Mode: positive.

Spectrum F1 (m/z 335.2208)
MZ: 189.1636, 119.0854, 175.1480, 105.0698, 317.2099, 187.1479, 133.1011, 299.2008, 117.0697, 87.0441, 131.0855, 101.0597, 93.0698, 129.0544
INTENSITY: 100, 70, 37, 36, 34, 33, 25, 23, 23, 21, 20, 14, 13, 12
label: C14H21+, C9H11+, C13H19+, C8H9+, C20H29O3+, C14H19+, C10H13+, C20H27O2+, C9H9+, C4H7O2+, C10H11+, C5H9O2+, C7H9+, C6H9O3+
ID: The ion is C20H31O4+. Estimated probability 1.00. RT = 5.3 min

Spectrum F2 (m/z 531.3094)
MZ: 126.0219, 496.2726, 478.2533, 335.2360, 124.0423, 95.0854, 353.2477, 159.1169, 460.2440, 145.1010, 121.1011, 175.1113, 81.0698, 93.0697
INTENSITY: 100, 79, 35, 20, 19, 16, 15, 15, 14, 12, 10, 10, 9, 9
label: C2H8NO3S+, C26H42NO6S+, -, -, C3H10NO2S+, C7H11+, -, C12H15+, -, C11H13+, C9H13+, C12H15O+, C6H9+, C7H9+
ID: Likely formula C26H43NO7S ([M+NH4]+, ion C26H47N2O7S+). Estimated probability 0.96. RT = 5.3 min.
Possible structures for C26H43NO7S [M+NH4]+ (probability): 0.17 7-oxo-taurodeoxycholate, CC(CCC(=O)NCCS(=O)(=O)O)C1CCC2C3C(=O)CC4CC(O)CCC4(C)C3CC(O)C12C; 0.09 CC(CCC(=O)NCCS(=O)(=O)O)C1CCC2C3C(=O)C(O)C4CC(O)CCC4(C)C3CCC12C (in silico); 0.74 not listed

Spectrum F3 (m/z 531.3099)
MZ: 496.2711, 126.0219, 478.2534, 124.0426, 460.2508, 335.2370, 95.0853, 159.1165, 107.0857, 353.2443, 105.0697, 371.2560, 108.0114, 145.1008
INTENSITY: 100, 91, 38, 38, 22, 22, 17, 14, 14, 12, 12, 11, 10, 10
label: C26H42NO6S+, C2H8NO3S+, -, C3H10NO2S+, C26H38NO4S+, -, C7H11+, C12H15+, C8H11+, C19H33N2O4+, C8H9+, C24H35O3+, C2H6NO2S+, C11H13+
ID: Likely formula C26H43NO7S ([M+NH4]+, ion C26H47N2O7S+). Estimated probability 0.94. RT = 5.4 min.
Possible structures for C26H43NO7S [M+NH4]+ (probability): 0.17 7-oxo-taurodeoxycholate, CC(CCC(=O)NCCS(=O)(=O)O)C1CCC2C3C(=O)CC4CC(O)CCC4(C)C3CC(O)C12C; 0.09 CC(CCC(=O)NCCS(=O)(=O)O)C1CCC2C3C(=O)C(O)C4CC(O)CCC4(C)C3CCC12C (in silico); 0.74 not listed

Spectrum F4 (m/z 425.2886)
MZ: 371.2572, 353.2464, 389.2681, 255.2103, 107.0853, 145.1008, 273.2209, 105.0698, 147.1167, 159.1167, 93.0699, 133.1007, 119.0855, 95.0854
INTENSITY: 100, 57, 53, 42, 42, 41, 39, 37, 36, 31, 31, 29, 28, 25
label: C24H35O3+, C24H33O2+, C24H37O4+, -, C8H11+, C11H13+, C19H29O+, C8H9+, C11H15+, C12H15+, C7H9+, C10H13+, C9H11+, C7H11+
ID: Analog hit: a known compound | CC1CCC2(CO)C(C(=O)O)=CCCC2C1(C)CCC(CO)CCO | [M+H]+ | delta +70.0419 | +C4H6O. Likely C24H40O6, observed as [M+H]+. Treat the relationship as a lead only. RT = 5.4 min

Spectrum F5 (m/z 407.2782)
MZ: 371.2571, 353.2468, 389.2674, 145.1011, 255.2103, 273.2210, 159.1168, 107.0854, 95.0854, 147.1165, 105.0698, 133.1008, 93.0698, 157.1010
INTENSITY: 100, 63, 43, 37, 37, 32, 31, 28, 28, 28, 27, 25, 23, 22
label: C24H35O3+, C24H33O2+, C24H37O4+, C11H13+, C19H27+, C19H29O+, C12H15+, C8H11+, C7H11+, C11H15+, C8H9+, C10H13+, C7H9+, C12H13+
ID: The ion is C24H39O5+. Estimated probability 0.99. RT = 5.4 min

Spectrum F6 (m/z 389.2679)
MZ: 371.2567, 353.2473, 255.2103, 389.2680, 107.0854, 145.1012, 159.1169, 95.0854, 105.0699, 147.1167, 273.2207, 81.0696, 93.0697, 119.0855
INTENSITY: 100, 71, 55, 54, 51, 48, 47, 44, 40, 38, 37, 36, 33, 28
label: C24H35O3+, C24H33O2+, C19H27+, C24H37O4+ (precursor), C8H11+, C11H13+, C12H15+, C7H11+, C8H9+, C11H15+, C19H29O+, C6H9+, C7H9+, C9H11+
ID: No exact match. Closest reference: 7-hydroxy-10-(hydroxymethyl)-4,8,11,15-tetramethylbicyclo[11.2.0]pentadeca-4,8,14-trien-6-one, CC1=CC(=O)C(O)C(C)=CC(CO)C(C)CC2C=C(C)C2CC1 ([M+H-H2O]+ 301.2162), shifted by +88.0524 (+C4H8O2). Ion formula C24H37O4+. The link is tentative. May be an in-source fragment of F4. RT = 5.4 min

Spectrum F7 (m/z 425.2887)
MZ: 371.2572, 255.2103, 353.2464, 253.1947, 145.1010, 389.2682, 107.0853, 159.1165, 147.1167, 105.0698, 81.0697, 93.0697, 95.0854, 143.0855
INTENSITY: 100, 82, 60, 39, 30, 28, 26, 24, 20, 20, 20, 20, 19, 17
label: C24H35O3+, -, C24H33O2+, -, C11H13+, C24H37O4+, C8H11+, C12H15+, C11H15+, C8H9+, C6H9+, C7H9+, C7H11+, C11H11+
ID: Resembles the [M+H]+ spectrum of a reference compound (CC1CCC2(CO)C(C(=O)O)=CCCC2C1(C)CCC(CO)CCO, m/z 355.2479); the precursor differs by +C4H6O. That gives C24H40O6 ([M+H]+). The link is tentative. RT = 5.5 min

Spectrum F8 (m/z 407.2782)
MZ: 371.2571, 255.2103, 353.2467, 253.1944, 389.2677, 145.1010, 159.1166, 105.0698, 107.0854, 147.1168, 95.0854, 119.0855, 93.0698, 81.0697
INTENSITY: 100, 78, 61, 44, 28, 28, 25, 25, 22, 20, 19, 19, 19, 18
label: C24H35O3+, C19H27+, C24H33O2+, -, C24H37O4+, C11H13+, C12H15+, C8H9+, C8H11+, C11H15+, C7H11+, C9H11+, C7H9+, C6H9+
ID: The ion is C24H39O5+. Estimated probability 1.00. RT = 5.5 min

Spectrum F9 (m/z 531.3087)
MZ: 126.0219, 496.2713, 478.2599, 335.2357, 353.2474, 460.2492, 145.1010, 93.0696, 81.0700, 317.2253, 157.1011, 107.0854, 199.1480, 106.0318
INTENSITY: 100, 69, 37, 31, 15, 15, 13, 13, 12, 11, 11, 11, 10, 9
label: C2H8NO3S+, C26H42NO6S+, C26H40NO5S+, -, -, -, C11H13+, C7H9+, C6H9+, -, C12H13+, C8H11+, C15H19+, C3H8NOS+
ID: Likely formula C26H43NO7S ([M+NH4]+, ion C26H47N2O7S+). Estimated probability 0.95. RT = 5.5 min.
Possible structures for C26H43NO7S [M+NH4]+ (probability): 0.22 7-oxo-taurodeoxycholate, CC(CCC(=O)NCCS(=O)(=O)O)C1CCC2C3C(=O)CC4CC(O)CCC4(C)C3CC(O)C12C; 0.08 CC(CCC(=O)NCCS(=O)(=O)O)C1CCC2C3C(=O)C(O)C4CC(O)CCC4(C)C3CCC12C (in silico); 0.70 not listed

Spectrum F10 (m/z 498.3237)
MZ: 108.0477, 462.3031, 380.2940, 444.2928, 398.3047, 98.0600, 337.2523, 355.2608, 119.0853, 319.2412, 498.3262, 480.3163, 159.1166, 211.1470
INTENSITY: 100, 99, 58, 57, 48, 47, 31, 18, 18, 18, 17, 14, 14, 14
label: C3H10NOS+, C27H44NO3S+, C26H38NO+, C27H42NO2S+, C26H40NO2+, C5H8NO+, C24H33O+, -, C9H11+, C24H31+, C27H48NO5S+ (precursor), -, C12H15+, C16H19+
ID: The ion is C27H48NO5S+. Estimated probability 0.99. RT = 5.5 min

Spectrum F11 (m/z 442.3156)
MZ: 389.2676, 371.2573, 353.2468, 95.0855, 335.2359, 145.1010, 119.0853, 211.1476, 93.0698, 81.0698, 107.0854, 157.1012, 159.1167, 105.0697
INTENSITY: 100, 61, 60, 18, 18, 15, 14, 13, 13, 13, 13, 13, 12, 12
label: C24H37O4+, C24H35O3+, C24H33O2+, C7H11+, -, C11H13+, C9H11+, C16H19+, C7H9+, C6H9+, C8H11+, C12H13+, C12H15+, C8H9+
ID: The ion is C24H44NO6+. Estimated probability 0.96. RT = 5.6 min

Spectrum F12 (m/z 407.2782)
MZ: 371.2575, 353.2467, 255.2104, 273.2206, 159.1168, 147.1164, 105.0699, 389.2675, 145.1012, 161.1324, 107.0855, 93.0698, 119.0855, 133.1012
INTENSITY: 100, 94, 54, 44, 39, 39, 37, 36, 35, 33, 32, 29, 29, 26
label: C24H35O3+, C24H33O2+, C19H27+, C19H29O+, C12H15+, C11H15+, C8H9+, C24H37O4+, C11H13+, C12H17+, C8H11+, C7H9+, C9H11+, C10H13+
ID: The ion is C24H39O5+. Estimated probability 1.00. RT = 5.6 min

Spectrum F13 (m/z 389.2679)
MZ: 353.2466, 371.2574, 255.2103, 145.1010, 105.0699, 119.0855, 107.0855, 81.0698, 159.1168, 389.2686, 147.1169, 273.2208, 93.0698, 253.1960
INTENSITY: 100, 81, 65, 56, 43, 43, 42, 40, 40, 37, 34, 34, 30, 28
label: C24H33O2+, C24H35O3+, -, C11H13+, C8H9+, C9H11+, C8H11+, C6H9+, C12H15+, C24H37O4+ (precursor), C11H15+, -, C7H9+, -
ID: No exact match. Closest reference: cholic acid, CC(CCC(=O)O)C1CCC2C3C(O)CC4CC(O)CCC4(C)C3CC(O)C12C ([M+H-H2O]+ 391.2843), shifted by -2.0157 (-H2). That gives C24H37O4+. The scaffold is a hypothesis. May be an in-source fragment of F11. RT = 5.6 min

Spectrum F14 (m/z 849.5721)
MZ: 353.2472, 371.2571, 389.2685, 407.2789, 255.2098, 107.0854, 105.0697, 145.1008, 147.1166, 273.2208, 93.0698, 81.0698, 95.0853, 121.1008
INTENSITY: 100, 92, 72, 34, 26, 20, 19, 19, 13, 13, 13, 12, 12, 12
label: C24H33O2+, C24H35O3+, C24H37O4+, C24H39O5+, C19H27+, C8H11+, C8H9+, C11H13+, C11H15+, C19H29O+, C7H9+, C6H9+, C7H11+, C9H13+
ID: The ion is C48H81O12+. Class: Steroids and steroid derivatives. Estimated probability 0.96. RT = 5.6 min

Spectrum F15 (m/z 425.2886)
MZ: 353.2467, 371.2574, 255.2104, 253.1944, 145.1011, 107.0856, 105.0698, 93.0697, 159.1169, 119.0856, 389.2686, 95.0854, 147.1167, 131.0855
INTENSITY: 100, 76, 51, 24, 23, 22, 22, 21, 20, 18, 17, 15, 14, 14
label: C24H33O2+, C24H35O3+, -, -, C11H13+, C8H11+, C8H9+, C7H9+, C12H15+, C9H11+, C24H37O4+, C7H11+, C11H15+, C10H11+
ID: Likely formula C24H40O6 ([M+H]+, ion C24H41O6+). Class: Steroids and steroid derivatives. Estimated probability 0.93. RT = 5.6 min

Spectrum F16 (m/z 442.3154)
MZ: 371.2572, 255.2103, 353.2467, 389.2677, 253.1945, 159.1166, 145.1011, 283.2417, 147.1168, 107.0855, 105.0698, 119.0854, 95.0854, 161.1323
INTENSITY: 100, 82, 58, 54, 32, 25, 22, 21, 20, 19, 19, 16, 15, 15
label: C24H35O3+, -, C24H33O2+, C24H37O4+, -, C12H15+, C11H13+, C21H31+, C11H15+, C8H11+, C8H9+, C9H11+, C7H11+, C12H17+
ID: Likely formula C24H40O6 ([M+NH4]+, ion C24H44NO6+). Estimated probability 0.96. RT = 5.6 min.
Possible structures for C24H40O6 [M+NH4]+ (probability): 0.05 1b,3a,7b-Trihydroxy-5b-cholanoic acid, CC12CCC3C(C(O)CC4CC(O)CC(O)C43C)C1CCC2C(O)CCCC(=O)O; 0.04 CC(CC(O)C(=O)O)C1CC(O)C2C3C(O)CC4CC(O)CCC4(C)C3CCC12C; 0.03 CC(C(O)CC(=O)O)C1CCC2C3C(O)CC4CC(O)CCC4(C)C3CC(O)C12C; 0.88 not listed

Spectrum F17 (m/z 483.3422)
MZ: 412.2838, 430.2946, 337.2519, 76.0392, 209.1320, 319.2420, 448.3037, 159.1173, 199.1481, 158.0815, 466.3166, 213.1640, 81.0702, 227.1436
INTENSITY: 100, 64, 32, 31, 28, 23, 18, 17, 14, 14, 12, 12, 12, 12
label: C26H38NO3+, -, C24H33O+, C2H6NO2+, C16H17+, C24H31+, -, C12H15+, C15H19+, C7H12NO3+, -, C16H21+, C6H9+, C16H19O+
ID: Level 3: C26H43NO6 | [M+NH4]+ | glycocholic acid or isomer | CC(CCC(=O)NCC(=O)O)C1CCC2C3C(O)CC4CC(O)CCC4(C)C3CC(O)C12C. RT = 5.7 min

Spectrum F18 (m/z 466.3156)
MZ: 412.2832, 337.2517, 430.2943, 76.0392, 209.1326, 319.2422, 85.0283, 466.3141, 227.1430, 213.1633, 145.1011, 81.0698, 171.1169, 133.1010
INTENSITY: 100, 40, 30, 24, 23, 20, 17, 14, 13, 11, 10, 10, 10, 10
label: C26H38NO3+, C24H33O+, C26H40NO4+, C2H6NO2+, C16H17+, C24H31+, -, C26H44NO6+ (precursor), C16H19O+, C16H21+, C11H13+, C6H9+, C13H15+, C10H13+
ID: Level 2: glycocholic acid | C26H43NO6 | [M+H]+ | N(CC(=O)O)C(=O)CCC(C)C1CCC2C3C(O)CC4CC(O)CCC4(C)C3CC(O)C12C. RT = 5.7 min

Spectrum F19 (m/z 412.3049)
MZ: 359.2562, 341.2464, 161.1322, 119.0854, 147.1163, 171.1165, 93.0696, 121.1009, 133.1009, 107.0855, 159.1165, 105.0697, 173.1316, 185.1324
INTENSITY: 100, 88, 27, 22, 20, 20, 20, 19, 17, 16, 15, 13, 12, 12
label: C23H35O3+, C23H33O2+, C12H17+, C9H11+, C11H15+, C13H15+, C7H9+, C9H13+, C10H13+, C8H11+, C12H15+, C8H9+, C13H17+, C14H17+
ID: The ion is C23H42NO5+. Estimated probability 1.00. RT = 5.7 min

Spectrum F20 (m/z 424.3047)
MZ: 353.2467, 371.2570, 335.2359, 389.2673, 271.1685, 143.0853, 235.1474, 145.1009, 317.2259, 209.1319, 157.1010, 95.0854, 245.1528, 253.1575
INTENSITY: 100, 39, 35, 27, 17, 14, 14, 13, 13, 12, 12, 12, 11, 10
label: C24H33O2+, C24H35O3+, C24H31O+, C24H37O4+, -, C11H11+, -, C11H13+, -, C16H17+, C12H13+, C7H11+, -, -
ID: The ion is C24H42NO5+. Estimated probability 1.00. RT = 5.8 min

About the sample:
Source: Mus musculus
Instrument: Q Exactive
Material: jejunum
Extract: 70% methanol
Genotype: Baat knockout
Dataset: BAAT knockout mouse metabolome
Keywords: Mouse, bile acid, BAAT
